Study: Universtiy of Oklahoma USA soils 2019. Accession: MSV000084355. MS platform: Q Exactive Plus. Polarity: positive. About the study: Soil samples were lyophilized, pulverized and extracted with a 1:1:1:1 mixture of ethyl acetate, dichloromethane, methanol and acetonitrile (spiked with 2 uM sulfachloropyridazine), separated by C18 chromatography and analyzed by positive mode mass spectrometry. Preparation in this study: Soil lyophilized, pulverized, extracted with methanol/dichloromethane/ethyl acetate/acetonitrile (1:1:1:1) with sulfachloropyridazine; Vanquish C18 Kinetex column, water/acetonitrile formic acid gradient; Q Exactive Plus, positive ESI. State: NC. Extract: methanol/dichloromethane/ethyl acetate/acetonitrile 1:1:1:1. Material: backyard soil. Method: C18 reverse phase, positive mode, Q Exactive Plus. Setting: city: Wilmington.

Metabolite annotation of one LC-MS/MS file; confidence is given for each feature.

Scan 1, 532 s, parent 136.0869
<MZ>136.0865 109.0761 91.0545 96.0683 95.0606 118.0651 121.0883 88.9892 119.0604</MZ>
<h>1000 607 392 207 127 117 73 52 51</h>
<ann>"C7H10N3+ precursor" "C6H9N2+ (loss of HCN)" "" "" "C5H7N2+ (loss of C2H3N)" "" "" "" "C7H7N2+ (loss of NH3)"</ann>
-> Composition C7H10N3+; not identified further. Estimated probability 1.00.

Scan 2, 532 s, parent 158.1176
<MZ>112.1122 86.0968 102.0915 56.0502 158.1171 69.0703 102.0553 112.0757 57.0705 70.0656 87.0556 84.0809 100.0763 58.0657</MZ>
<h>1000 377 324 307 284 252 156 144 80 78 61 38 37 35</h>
<ann>"C7H14N+ (loss of CH2O2)" "C5H12N+ (loss of C3H4O2)" "C5H12NO+ (loss of C3H4O)" "C3H6N+" "C8H16NO2+ precursor" "C5H9+ (loss of C3H7NO2)" "C4H8NO2+ (loss of C4H8)" "C6H10NO+ (loss of C2H6O)" "C4H9+" "C4H8N+ (loss of C4H8O2)" "" "" "" ""</ann>
-> Likely formula C8H15NO2 ([M+H]+, ion C8H16NO2+). Estimated probability 0.86.
Chance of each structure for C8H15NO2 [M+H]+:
  2-(ethenylamino)-4-methylpentanoic acid, C=CNC(CC(C)C)C(=O)O: 0.13
  2-methyl-4-(2-methylpropyl)-1,3-oxazolidin-5-one, CC(C)CC1NC(C)OC1=O: 0.04
  not listed: 0.83

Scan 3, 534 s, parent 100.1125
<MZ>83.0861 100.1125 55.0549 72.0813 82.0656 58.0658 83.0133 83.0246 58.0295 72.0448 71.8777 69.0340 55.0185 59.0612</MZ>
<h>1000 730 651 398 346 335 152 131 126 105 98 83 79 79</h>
<ann>"C6H11+ (loss of NH3)" "C6H14N+ precursor" "C4H7+ (loss of C2H7N)" "C4H10N+ (loss of C2H4)" "" "C3H8N+ (loss of C3H6)" "" "" "" "" "" "" "" ""</ann>
-> Likely formula C6H13N ([M+H]+, ion C6H14N+). Estimated probability 0.95.

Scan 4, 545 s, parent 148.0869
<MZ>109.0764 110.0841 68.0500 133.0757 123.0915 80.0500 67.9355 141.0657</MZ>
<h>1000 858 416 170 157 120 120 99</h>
<ann>"C6H9N2+ (loss of C2HN)" "" "C4H6N+ (loss of C4H4N2)" "" "" "C5H6N+ (loss of C3H4N2)" "" ""</ann>
-> Composition C8H10N3+; not identified further. Estimated probability 0.96.

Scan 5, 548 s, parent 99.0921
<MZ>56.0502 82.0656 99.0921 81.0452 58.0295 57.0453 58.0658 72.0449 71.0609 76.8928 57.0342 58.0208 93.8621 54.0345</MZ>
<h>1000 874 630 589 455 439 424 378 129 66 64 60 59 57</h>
<ann>"C3H6N+ (loss of C2H5N)" "C5H8N+ (loss of NH3)" "C5H11N2+ precursor" "" "" "C2H5N2+ (loss of C3H6)" "C3H8N+ (loss of C2H3N)" "" "C3H7N2+ (loss of C2H4)" "" "" "" "" "C3H4N+ (loss of C2H7N)"</ann>
-> Composition C5H11N2+; not identified further. Estimated probability 0.99.

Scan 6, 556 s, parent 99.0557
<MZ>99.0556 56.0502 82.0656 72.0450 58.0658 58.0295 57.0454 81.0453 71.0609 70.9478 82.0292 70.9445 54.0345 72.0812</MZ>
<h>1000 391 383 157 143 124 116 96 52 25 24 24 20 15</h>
<ann>"C4H7N2O+ precursor" "C3H6N+ (loss of HNCO)" "" "C3H6NO+ (loss of HCN)" "" "C2H4NO+ (loss of C2H3N)" "C2H5N2+ (loss of C2H2O)" "C4H5N2+ (loss of H2O)" "C3H7N2+ (loss of CO)" "" "C4H4NO+ (loss of NH3)" "" "C3H4N+ (loss of CH3NO)" ""</ann>
-> Composition C4H7N2O+; not identified further. Estimated probability 1.00.

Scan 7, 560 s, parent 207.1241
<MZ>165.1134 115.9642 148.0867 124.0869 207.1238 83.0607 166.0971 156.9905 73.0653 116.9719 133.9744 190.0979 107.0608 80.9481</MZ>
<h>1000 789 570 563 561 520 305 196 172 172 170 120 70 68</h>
<ann>"C8H13N4+ (loss of C2H2O)" "" "C8H10N3+ (loss of C2H5NO)" "C6H10N3+ (loss of C4H5NO)" "C10H15N4O+ precursor" "C4H7N2+" "C8H12N3O+ (loss of C2H3N)" "" "C4H9O+" "" "" "C10H12N3O+ (loss of NH3)" "C6H7N2+" ""</ann>
-> Composition C10H15N4O+; not identified further. Estimated probability 0.95.

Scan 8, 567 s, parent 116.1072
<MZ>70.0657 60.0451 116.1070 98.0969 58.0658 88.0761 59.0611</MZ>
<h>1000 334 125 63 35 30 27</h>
<ann>"C4H8N+ (loss of C2H6O)" "C2H6NO+ (loss of C4H8)" "C6H14NO+ precursor" "C6H12N+ (loss of H2O)" "" "" ""</ann>
-> Composition C6H14NO+; not identified further. Estimated probability 1.00.

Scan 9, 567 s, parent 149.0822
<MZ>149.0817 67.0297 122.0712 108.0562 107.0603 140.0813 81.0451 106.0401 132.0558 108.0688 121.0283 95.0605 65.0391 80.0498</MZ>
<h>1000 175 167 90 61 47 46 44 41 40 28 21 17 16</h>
<ann>"C7H9N4+ precursor" "C3H3N2+ (loss of C4H6N2)" "C6H8N3+ (loss of HCN)" "C5H6N3+ (loss of C2H3N)" "C6H7N2+ (loss of CH2N2)" "" "C4H5N2+ (loss of C3H4N2)" "C5H4N3+ (loss of C2H5N)" "C7H6N3+ (loss of NH3)" "C6H8N2+•" "" "C5H7N2+ (loss of C2H2N2)" "C5H5+ (loss of C2H4N4)" "C5H6N+ (loss of C2H3N3)"</ann>
-> Composition C7H9N4+; not identified further. Estimated probability 1.00.

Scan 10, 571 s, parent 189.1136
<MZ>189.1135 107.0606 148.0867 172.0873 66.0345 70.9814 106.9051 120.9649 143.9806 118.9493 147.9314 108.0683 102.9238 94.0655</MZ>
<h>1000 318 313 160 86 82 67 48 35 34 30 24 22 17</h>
<ann>"C10H13N4+ precursor" "C6H7N2+ (loss of C4H6N2)" "C8H10N3+ (loss of C2H3N)" "C10H10N3+ (loss of NH3)" "C4H4N+" "" "" "" "" "" "" "" "" "C6H8N+ (loss of C4H5N3)"</ann>
-> Composition C10H13N4+; not identified further. Estimated probability 1.00.

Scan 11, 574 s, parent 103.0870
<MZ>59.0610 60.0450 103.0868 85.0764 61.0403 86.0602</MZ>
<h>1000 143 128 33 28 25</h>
<ann>"C2H7N2+ (loss of C2H4O)" "C2H6NO+ (loss of C2H5N)" "C4H11N2O+ precursor" "" "" ""</ann>
-> Composition C4H11N2O+; not identified further. Estimated probability 0.95.

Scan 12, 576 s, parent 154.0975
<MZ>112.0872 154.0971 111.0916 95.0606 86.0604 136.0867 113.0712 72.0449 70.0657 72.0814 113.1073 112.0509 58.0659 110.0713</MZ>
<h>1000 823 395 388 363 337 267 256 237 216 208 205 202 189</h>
<ann>"C5H10N3+ (loss of C2H2O)" "C7H12N3O+ precursor" "C6H11N2+ (loss of HNCO)" "C5H7N2+ (loss of C2H5NO)" "C4H8NO+ (loss of C3H4N2)" "C7H10N3+ (loss of H2O)" "C5H9N2O+ (loss of C2H3N)" "C3H6NO+ (loss of C4H6N2)" "C4H8N+ (loss of C3H4N2O)" "C4H10N+ (loss of C3H2N2O)" "" "C4H6N3O+ (loss of C3H6)" "C3H8N+ (loss of C4H4N2O)" "C5H8N3+ (loss of C2H4O)"</ann>
-> Likely formula C7H11N3O ([M+H]+, ion C7H12N3O+). Estimated probability 0.87.
Chance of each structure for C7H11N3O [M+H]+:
  N-Acetylhistamine, CC(=O)NCCc1c[nH]cn1: 0.37
  not listed: 0.63

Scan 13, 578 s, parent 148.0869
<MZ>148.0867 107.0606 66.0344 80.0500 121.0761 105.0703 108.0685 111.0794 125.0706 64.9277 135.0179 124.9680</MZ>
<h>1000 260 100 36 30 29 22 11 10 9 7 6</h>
<ann>"C8H10N3+ precursor" "C6H7N2+ (loss of C2H3N)" "C4H4N+ (loss of C4H6N2)" "C5H6N+ (loss of C3H4N2)" "C7H9N2+ (loss of HCN)" "" "" "" "" "" "" ""</ann>
-> Composition C8H10N3+; not identified further. Estimated probability 1.00.

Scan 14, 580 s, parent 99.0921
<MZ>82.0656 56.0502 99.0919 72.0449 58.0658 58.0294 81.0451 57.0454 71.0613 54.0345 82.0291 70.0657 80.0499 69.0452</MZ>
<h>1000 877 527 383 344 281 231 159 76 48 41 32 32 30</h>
<ann>"C5H8N+ (loss of NH3)" "C3H6N+ (loss of C2H5N)" "C5H11N2+ precursor" "" "C3H8N+ (loss of C2H3N)" "" "" "C2H5N2+ (loss of C3H6)" "C3H7N2+ (loss of C2H4)" "C3H4N+ (loss of C2H7N)" "" "" "" ""</ann>
-> Composition C5H11N2+; not identified further. Estimated probability 0.99.

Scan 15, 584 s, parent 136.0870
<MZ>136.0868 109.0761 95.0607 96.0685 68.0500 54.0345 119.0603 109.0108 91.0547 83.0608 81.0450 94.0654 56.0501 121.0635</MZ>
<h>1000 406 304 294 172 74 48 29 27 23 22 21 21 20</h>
<ann>"C7H10N3+ precursor" "C6H9N2+ (loss of HCN)" "C5H7N2+ (loss of C2H3N)" "" "C4H6N+ (loss of C3H4N2)" "C3H4N+ (loss of C4H6N2)" "C7H7N2+ (loss of NH3)" "" "" "C4H7N2+ (loss of C3H3N)" "C4H5N2+ (loss of C3H5N)" "C6H8N+ (loss of CH2N2)" "C3H6N+ (loss of C4H4N2)" ""</ann>
-> Composition C7H10N3+; not identified further. Estimated probability 1.00.

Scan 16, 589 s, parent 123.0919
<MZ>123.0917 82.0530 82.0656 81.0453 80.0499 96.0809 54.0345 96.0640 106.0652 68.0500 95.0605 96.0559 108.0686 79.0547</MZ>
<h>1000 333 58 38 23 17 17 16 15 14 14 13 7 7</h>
<ann>"C7H11N2+ precursor" "" "C5H8N+ (loss of C2H3N)" "C4H5N2+ (loss of C3H6)" "C5H6N+ (loss of C2H5N)" "C6H10N+ (loss of HCN)" "C3H4N+ (loss of C4H7N)" "" "C7H8N+ (loss of NH3)" "C4H6N+ (loss of C3H5N)" "C5H7N2+ (loss of C2H4)" "" "" ""</ann>
-> Composition C7H11N2+; not identified further. Estimated probability 1.00.

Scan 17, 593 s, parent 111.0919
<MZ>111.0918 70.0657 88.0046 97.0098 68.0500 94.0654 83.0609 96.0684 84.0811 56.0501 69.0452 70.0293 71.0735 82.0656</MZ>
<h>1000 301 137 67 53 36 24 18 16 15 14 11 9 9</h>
<ann>"C6H11N2+ precursor" "C4H8N+ (loss of C2H3N)" "" "" "C4H6N+ (loss of C2H5N)" "C6H8N+ (loss of NH3)" "C4H7N2+ (loss of C2H4)" "" "C5H10N+ (loss of HCN)" "C3H6N+ (loss of C3H5N)" "C3H5N2+ (loss of C3H6)" "" "" ""</ann>
-> Composition C6H11N2+; not identified further. Estimated probability 1.00.

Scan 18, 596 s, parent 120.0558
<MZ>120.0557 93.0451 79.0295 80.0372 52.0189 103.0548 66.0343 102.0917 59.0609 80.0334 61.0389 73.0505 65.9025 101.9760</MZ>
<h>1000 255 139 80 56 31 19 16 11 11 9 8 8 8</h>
<ann>"C6H6N3+ precursor" "C5H5N2+ (loss of HCN)" "C4H3N2+ (loss of C2H3N)" "C4H4N2+•" "C3H2N+ (loss of C3H4N2)" "" "C4H4N+ (loss of C2H2N2)" "" "" "" "" "" "" ""</ann>
-> Composition C6H6N3+; not identified further. Estimated probability 1.00.

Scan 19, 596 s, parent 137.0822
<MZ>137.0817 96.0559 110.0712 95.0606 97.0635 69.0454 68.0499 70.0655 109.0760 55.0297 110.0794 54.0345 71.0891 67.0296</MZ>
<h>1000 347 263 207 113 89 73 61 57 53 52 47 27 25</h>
<ann>"C6H9N4+ precursor" "C4H6N3+ (loss of C2H3N)" "C5H8N3+ (loss of HCN)" "C5H7N2+ (loss of CH2N2)" "" "C3H5N2+ (loss of C3H4N2)" "C4H6N+ (loss of C2H3N3)" "C4H8N+ (loss of C2HN3)" "" "C2H3N2+ (loss of C4H6N2)" "" "C3H4N+ (loss of C3H5N3)" "" "C3H3N2+ (loss of C3H6N2)"</ann>
-> Composition C6H9N4+; not identified further. Estimated probability 1.00.

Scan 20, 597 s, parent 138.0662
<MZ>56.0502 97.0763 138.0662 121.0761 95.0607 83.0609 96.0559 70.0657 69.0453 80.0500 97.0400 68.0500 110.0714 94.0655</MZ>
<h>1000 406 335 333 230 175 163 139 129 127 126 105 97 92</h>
<ann>"C3H6N+ (loss of C3H2N2O)" "" "C6H8N3O+ precursor" "" "C5H7N2+ (loss of HNCO)" "C4H7N2+ (loss of C2HNO)" "C4H6N3+ (loss of C2H2O)" "C4H8N+ (loss of C2N2O)" "C3H5N2+ (loss of C3H3NO)" "C5H6N+ (loss of CH2N2O)" "C4H5N2O+ (loss of C2H3N)" "C4H6N+ (loss of C2H2N2O)" "C5H8N3+ (loss of CO)" ""</ann>
-> Composition C6H8N3O+; not identified further. Estimated probability 1.00.

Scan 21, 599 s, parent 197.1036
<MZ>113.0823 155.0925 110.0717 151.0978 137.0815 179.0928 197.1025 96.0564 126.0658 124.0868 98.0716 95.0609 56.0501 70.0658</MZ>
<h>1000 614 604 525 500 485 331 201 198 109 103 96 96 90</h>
<ann>"C4H9N4+ (loss of C4H4O2)" "C6H11N4O+ (loss of C2H2O)" "C5H8N3+ (loss of C3H5NO2)" "C7H11N4+ (loss of CH2O2)" "" "C8H11N4O+ (loss of H2O)" "C8H13N4O2+ precursor" "C4H6N3+" "C5H8N3O+ (loss of C3H5NO)" "C6H10N3+ (loss of C2H3NO2)" "C4H8N3+ (loss of C4H5NO2)" "C5H7N2+" "C3H6N+" "C4H8N+"</ann>
-> Tentative composition C8H13N4O2+. Estimated probability 0.77.

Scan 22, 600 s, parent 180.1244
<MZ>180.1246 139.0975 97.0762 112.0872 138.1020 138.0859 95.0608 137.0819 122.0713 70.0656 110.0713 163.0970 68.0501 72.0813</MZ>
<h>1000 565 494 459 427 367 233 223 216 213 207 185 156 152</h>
<ann>"C8H14N5+ precursor" "C6H11N4+ (loss of C2H3N)" "C5H9N2+ (loss of C3H5N3)" "C5H10N3+ (loss of C3H4N2)" "" "" "C5H7N2+ (loss of C3H7N3)" "C6H9N4+ (loss of C2H5N)" "C6H8N3+ (loss of C2H6N2)" "C4H8N+" "C5H8N3+ (loss of C3H6N2)" "" "C4H6N+" "C4H10N+"</ann>
-> Composition C8H14N5+; not identified further. Estimated probability 0.99.

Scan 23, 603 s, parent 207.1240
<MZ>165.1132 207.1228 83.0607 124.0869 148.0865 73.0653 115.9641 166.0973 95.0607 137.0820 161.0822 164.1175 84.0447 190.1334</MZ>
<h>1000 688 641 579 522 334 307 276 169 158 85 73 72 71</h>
<ann>"C8H13N4+ (loss of C2H2O)" "C10H15N4O+ precursor" "C4H7N2+" "C6H10N3+ (loss of C4H5NO)" "C8H10N3+ (loss of C2H5NO)" "" "" "C8H12N3O+ (loss of C2H3N)" "" "" "" "" "C4H6NO+" ""</ann>
-> Level 3: C10H11N3O | [M+NH4]+ | C1=NN(C(=O)c2cccnc2)C(C)C1 or isomer Alternative with the same formula: Azolimine (Cn1c(O)cn(-c2ccccc2)c1=N).

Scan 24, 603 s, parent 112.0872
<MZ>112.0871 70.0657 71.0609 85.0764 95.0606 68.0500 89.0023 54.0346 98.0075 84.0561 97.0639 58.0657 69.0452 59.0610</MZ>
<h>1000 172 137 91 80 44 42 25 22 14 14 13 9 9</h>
<ann>"C5H10N3+ precursor" "C4H8N+ (loss of CH2N2)" "C3H7N2+ (loss of C2H3N)" "C4H9N2+ (loss of HCN)" "C5H7N2+ (loss of NH3)" "C4H6N+ (loss of CH4N2)" "" "C3H4N+ (loss of C2H6N2)" "" "C3H6N3+ (loss of C2H4)" "" "C3H8N+ (loss of C2H2N2)" "C3H5N2+ (loss of C2H5N)" "C2H7N2+ (loss of C3H3N)"</ann>
-> Composition C5H10N3+; not identified further. Estimated probability 1.00.

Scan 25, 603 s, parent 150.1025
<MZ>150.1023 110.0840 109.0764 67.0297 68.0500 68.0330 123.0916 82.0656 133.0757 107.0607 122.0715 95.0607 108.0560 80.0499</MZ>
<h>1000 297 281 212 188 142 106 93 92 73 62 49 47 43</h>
<ann>"C8H12N3+ precursor" "" "C6H9N2+ (loss of C2H3N)" "C3H3N2+ (loss of C5H9N)" "C4H6N+ (loss of C4H6N2)" "" "C7H11N2+ (loss of HCN)" "C5H8N+ (loss of C3H4N2)" "C8H9N2+ (loss of NH3)" "C6H7N2+ (loss of C2H5N)" "C6H8N3+ (loss of C2H4)" "C5H7N2+ (loss of C3H5N)" "C5H6N3+ (loss of C3H6)" "C5H6N+ (loss of C3H6N2)"</ann>
-> Composition C8H12N3+; not identified further. Estimated probability 0.97.

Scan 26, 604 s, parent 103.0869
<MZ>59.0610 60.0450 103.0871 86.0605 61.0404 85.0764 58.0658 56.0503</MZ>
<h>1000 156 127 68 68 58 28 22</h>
<ann>"C2H7N2+ (loss of C2H4O)" "C2H6NO+ (loss of C2H5N)" "C4H11N2O+ precursor" "C4H8NO+ (loss of NH3)" "" "C4H9N2+ (loss of H2O)" "" ""</ann>
-> Likely formula C4H10N2O ([M+H]+, ion C4H11N2O+). Estimated probability 0.92.
Chance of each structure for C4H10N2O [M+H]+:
  2,5-dimethyl-1,3,4-oxadiazolidine, CC1NNC(C)O1: 0.09
  3,5-dimethyl-1,2,4-oxadiazolidine, CC1NOC(C)N1: 0.03
  not listed: 0.88

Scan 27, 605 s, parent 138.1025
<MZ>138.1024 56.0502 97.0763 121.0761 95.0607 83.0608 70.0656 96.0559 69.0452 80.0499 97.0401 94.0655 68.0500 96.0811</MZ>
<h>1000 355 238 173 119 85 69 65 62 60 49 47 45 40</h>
<ann>"C7H12N3+ precursor" "C3H6N+ (loss of C4H6N2)" "C5H9N2+ (loss of C2H3N)" "C7H9N2+ (loss of NH3)" "C5H7N2+ (loss of C2H5N)" "C4H7N2+ (loss of C3H5N)" "C4H8N+ (loss of C3H4N2)" "C4H6N3+ (loss of C3H6)" "C3H5N2+ (loss of C4H7N)" "C5H6N+ (loss of C2H6N2)" "" "C6H8N+ (loss of CH4N2)" "C4H6N+ (loss of C3H6N2)" "C6H10N+ (loss of CH2N2)"</ann>
-> Composition C7H12N3+; not identified further. Estimated probability 1.00.

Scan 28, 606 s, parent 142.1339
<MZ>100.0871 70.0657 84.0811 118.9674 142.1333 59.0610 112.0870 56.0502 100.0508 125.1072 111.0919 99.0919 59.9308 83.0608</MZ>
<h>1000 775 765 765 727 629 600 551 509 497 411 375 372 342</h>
<ann>"C4H10N3+ (loss of C3H6)" "C4H8N+ (loss of C3H8N2)" "C5H10N+ (loss of C2H6N2)" "" "C7H16N3+ precursor" "C2H7N2+ (loss of C5H9N)" "C5H10N3+ (loss of C2H6)" "C3H6N+ (loss of C4H10N2)" "" "C7H13N2+ (loss of NH3)" "C6H11N2+ (loss of CH5N)" "C5H11N2+ (loss of C2H5N)" "" "C4H7N2+ (loss of C3H9N)"</ann>
-> Composition C7H16N3+; not identified further. Estimated probability 0.99.

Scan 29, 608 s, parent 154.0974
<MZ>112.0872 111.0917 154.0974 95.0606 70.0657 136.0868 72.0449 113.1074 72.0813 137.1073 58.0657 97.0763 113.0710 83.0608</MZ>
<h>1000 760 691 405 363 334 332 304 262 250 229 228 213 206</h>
<ann>"C5H10N3+ (loss of C2H2O)" "C6H11N2+ (loss of HNCO)" "C7H12N3O+ precursor" "C5H7N2+ (loss of C2H5NO)" "C4H8N+ (loss of C3H4N2O)" "C7H10N3+ (loss of H2O)" "C3H6NO+ (loss of C4H6N2)" "" "C4H10N+ (loss of C3H2N2O)" "" "C3H8N+ (loss of C4H4N2O)" "C5H9N2+ (loss of C2H3NO)" "C5H9N2O+ (loss of C2H3N)" "C4H7N2+ (loss of C3H5NO)"</ann>
-> Composition C7H12N3O+; not identified further. Estimated probability 1.00.

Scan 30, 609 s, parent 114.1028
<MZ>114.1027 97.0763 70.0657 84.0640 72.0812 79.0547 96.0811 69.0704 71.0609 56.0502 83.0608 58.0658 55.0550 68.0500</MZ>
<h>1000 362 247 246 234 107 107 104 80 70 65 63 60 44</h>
<ann>"C5H12N3+ precursor" "C5H9N2+ (loss of NH3)" "C4H8N+ (loss of CH4N2)" "" "C4H10N+ (loss of CH2N2)" "" "" "" "C3H7N2+ (loss of C2H5N)" "C3H6N+ (loss of C2H6N2)" "C4H7N2+ (loss of CH5N)" "C3H8N+ (loss of C2H4N2)" "C4H7+ (loss of CH5N3)" "C4H6N+ (loss of CH6N2)"</ann>
-> Composition C5H12N3+; not identified further. Estimated probability 0.99.
